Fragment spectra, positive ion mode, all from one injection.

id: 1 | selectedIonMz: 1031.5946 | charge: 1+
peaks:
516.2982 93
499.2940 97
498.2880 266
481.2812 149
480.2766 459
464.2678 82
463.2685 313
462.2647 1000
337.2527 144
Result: Composition C52H91N2O14S2+; not identified further. Likely class: Steroids and steroid derivatives. (p = 1.00). Retention 4.3 min.
Structure candidates for C26H45NO7S [2M+H]+, most likely first: Taurocholic acid, CC(CCC(=O)NCCS(=O)(=O)O)C1CCC2C3C(O)CC4CC(O)CCC4(C)C3CC(O)C12C (0.30); CC1CC(O)CC2CC(O)C3C(CC(O)C4(C)C(C(C)CCC(=O)NCCS(=O)(=O)O)CCC34)C12 (0.03); not listed (0.67)

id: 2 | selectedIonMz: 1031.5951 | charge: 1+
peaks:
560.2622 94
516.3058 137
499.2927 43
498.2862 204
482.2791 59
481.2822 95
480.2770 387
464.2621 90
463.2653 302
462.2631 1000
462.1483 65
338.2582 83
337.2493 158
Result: Composition C52H91N2O14S2+; not identified further. (p = 1.00). Retention 4.4 min.
Structure candidates for C26H45NO7S [2M+H]+, most likely first: Taurocholic acid, CC(CCC(=O)NCCS(=O)(=O)O)C1CCC2C3C(O)CC4CC(O)CCC4(C)C3CC(O)C12C (0.30); CC1CC(O)CC2CC(O)C3C(CC(O)C4(C)C(C(C)CCC(=O)NCCS(=O)(=O)O)CCC34)C12 (0.03); not listed (0.67)

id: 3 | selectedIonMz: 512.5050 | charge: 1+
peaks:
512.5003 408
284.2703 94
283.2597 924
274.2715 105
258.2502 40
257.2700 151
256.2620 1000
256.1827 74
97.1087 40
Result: Composition C32H66NO3+; not identified further. (p = 0.99). Retention 7.5 min.
Assigned peaks: 512.5003 C32H66NO3+ (precursor); 274.2715 C16H36NO2+; 256.2620 C16H34NO+

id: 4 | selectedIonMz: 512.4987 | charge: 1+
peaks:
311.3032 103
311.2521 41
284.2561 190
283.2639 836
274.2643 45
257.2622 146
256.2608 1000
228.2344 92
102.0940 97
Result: Composition C32H66NO3+; not identified further. (p = 0.94). Retention 7.5 min.
Assigned peaks: 284.2561 C17H34NO2+; 283.2639 C18H35O2+; 256.2608 C16H34NO+

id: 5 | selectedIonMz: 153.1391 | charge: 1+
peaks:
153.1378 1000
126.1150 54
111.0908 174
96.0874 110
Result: Composition C9H17N2+; not identified further. (p = 0.91). Retention 11.9 min.
Assigned peaks: 153.1378 C9H17N2+ (precursor); 111.0908 C6H11N2+ loss of C3H6

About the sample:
MS platform: maXis
Sample: run type: blank; method: positive mode LC-MS/MS, maXis
Project: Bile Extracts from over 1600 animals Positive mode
